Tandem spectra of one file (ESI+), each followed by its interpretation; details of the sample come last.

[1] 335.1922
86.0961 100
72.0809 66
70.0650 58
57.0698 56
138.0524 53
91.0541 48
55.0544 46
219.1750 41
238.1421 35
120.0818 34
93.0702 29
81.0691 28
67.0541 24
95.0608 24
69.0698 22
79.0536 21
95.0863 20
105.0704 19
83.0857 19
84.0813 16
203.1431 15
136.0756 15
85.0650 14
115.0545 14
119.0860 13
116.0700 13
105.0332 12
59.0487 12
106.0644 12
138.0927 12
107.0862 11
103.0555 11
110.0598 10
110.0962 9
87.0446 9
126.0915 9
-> C16H28N2NaO4+; most likely C16H28N2O4 as [M+Na]+. No structure assigned. Class: Carboxylic acids and derivatives. Another ion of the same compound would help confirm this. RT 7.0 min.
Peak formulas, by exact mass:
  55.0544: C4H7+
  57.0698: C4H9+
  59.0487: C3H7O+
  67.0541: C5H7+
  69.0698: C5H9+
  70.0650: C4H8N+
  72.0809: C4H10N+
  79.0536: C6H7+
  81.0691: C6H9+
  83.0857: C6H11+
  84.0813: C5H10N+
  85.0650: C5H9O+
  86.0961: C5H12N+
  87.0446: C4H7O2+
  91.0541: C7H7+
  93.0702: C7H9+
  95.0608: C5H7N2+
  95.0863: C7H11+
  105.0332: C7H5O+
  105.0704: C8H9+
  106.0644: C7H8N+
  107.0862: C8H11+
  110.0598: C6H8NO+
  110.0962: C7H12N+
  115.0545: C9H7+
  116.0700: C5H10NO2+
  119.0860: C9H11+
  126.0915: C7H12NO+
  136.0756: C8H10NO+
  138.0524: C5H9NNaO2+
  203.1431: C14H19O+

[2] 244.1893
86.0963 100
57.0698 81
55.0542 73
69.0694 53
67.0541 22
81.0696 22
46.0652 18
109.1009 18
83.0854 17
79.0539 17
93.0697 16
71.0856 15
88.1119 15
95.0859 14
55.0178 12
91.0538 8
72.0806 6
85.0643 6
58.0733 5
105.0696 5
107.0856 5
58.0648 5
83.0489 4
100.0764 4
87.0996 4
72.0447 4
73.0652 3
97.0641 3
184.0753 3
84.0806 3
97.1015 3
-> C13H26NO3+; most likely C13H25NO3 as [M+H]+. No structure assigned. RT 7.4 min.
Peak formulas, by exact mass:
  46.0652: C2H8N+
  55.0178: C3H3O+
  55.0542: C4H7+
  57.0698: C4H9+
  58.0648: C3H8N+
  67.0541: C5H7+
  69.0694: C5H9+
  71.0856: C5H11+
  72.0806: C4H10N+
  79.0539: C6H7+
  81.0696: C6H9+
  83.0489: C5H7O+
  83.0854: C6H11+
  85.0643: C5H9O+
  86.0963: C5H12N+
  88.1119: C5H14N+
  91.0538: C7H7+
  93.0697: C7H9+
  95.0859: C7H11+
  100.0764: C5H10NO+
  105.0696: C8H9+
  107.0856: C8H11+
  109.1009: C8H13+

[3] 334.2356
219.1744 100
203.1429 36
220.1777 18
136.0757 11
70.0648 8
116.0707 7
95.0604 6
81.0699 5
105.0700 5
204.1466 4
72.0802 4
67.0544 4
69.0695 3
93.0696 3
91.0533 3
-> C20H32NO3+; most likely C20H31NO3 as [M+H]+. No structure assigned. Class: Carboxylic acids and derivatives. RT 7.3 min.
Possible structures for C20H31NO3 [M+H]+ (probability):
  CC(C)(C)c1cc(CN2CCCC2C(=O)O)cc(C(C)(C)C)c1O (in silico) 0.22
  not listed 0.78
Peak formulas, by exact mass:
  70.0648: C4H8N+
  81.0699: C6H9+
  105.0700: C8H9+
  116.0707: C5H10NO2+
  136.0757: C8H10NO+
  203.1429: C14H19O+
  219.1744: C15H23O+

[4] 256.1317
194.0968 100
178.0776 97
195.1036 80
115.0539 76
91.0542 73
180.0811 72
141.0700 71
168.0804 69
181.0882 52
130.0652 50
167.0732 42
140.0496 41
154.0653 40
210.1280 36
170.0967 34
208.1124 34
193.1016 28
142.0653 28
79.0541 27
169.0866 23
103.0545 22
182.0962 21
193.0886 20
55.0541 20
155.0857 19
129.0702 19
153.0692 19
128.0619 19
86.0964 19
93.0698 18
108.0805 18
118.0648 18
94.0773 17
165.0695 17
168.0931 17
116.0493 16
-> Composition C16H18NO2+; not identified further. RT 7.3 min.
Peak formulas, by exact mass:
  55.0541: C4H7+
  79.0541: C6H7+
  86.0964: C5H12N+
  91.0542: C7H7+
  93.0698: C7H9+
  103.0545: C8H7+
  108.0805: C7H10N+
  115.0539: C9H7+
  116.0493: C8H6N+
  118.0648: C8H8N+
  128.0619: C10H8+•
  129.0702: C10H9+
  130.0652: C9H8N+
  140.0496: C10H6N+
  141.0700: C11H9+
  142.0653: C10H8N+
  153.0692: C12H9+
  154.0653: C11H8N+
  155.0857: C12H11+
  165.0695: C13H9+
  167.0732: C12H9N+•
  168.0804: C12H10N+
  168.0931: C13H12+•
  170.0967: C12H12N+
  178.0776: C14H10+•
  180.0811: C13H10N+
  181.0882: C13H11N+•
  182.0962: C13H12N+
  193.0886: C14H11N+•
  193.1016: C15H13+
  194.0968: C14H12N+
  195.1036: C14H13N+•
  208.1124: C15H14N+
  210.1280: C15H16N+

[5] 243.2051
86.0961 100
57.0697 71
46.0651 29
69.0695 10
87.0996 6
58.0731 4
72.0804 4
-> C13H27N2O2+; most likely C13H26N2O2 as [M+H]+. No structure assigned. Class: Carboxylic acids and derivatives. RT 7.2 min.
Peak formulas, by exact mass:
  46.0651: C2H8N+
  57.0697: C4H9+
  69.0695: C5H9+
  86.0961: C5H12N+

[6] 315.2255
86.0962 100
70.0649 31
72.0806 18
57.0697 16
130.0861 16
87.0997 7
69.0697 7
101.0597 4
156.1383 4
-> C16H31N2O4+; most likely C16H30N2O4 as [M+H]+. No structure assigned. RT 7.4 min.
Peak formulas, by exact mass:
  57.0697: C4H9+
  69.0697: C5H9+
  70.0649: C4H8N+
  72.0806: C4H10N+
  86.0962: C5H12N+
  101.0597: C5H9O2+
  130.0861: C6H12NO2+

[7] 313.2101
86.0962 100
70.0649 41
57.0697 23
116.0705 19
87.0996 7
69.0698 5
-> C16H29N2O4+; most likely C16H28N2O4 as [M+H]+. No structure assigned. Class: Carboxylic acids and derivatives. RT 7.0 min.
Possible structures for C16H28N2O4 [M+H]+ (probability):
  CCC(C)C(=O)NC(C(=O)N1CCCC1C(=O)O)C(C)CC (in silico) 0.11
  not listed 0.89
Peak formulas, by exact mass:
  57.0697: C4H9+
  69.0698: C5H9+
  70.0649: C4H8N+
  86.0962: C5H12N+
  116.0705: C5H10NO2+

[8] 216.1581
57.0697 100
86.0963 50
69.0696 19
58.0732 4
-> C11H22NO3+; most likely C11H21NO3 as [M+H]+. No structure assigned. Class: Carboxylic acids and derivatives. RT 7.0 min.
Peak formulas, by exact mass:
  57.0697: C4H9+
  69.0696: C5H9+
  86.0963: C5H12N+

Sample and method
Organism: Scopalina hapalia
Material: marine sponge
Method: UHPLC-HRMS/MS positive mode
Extract: dichloromethane-methanol (1:1) crude extract
Study: Scopalina crude extracts
Tags: Marine sponge
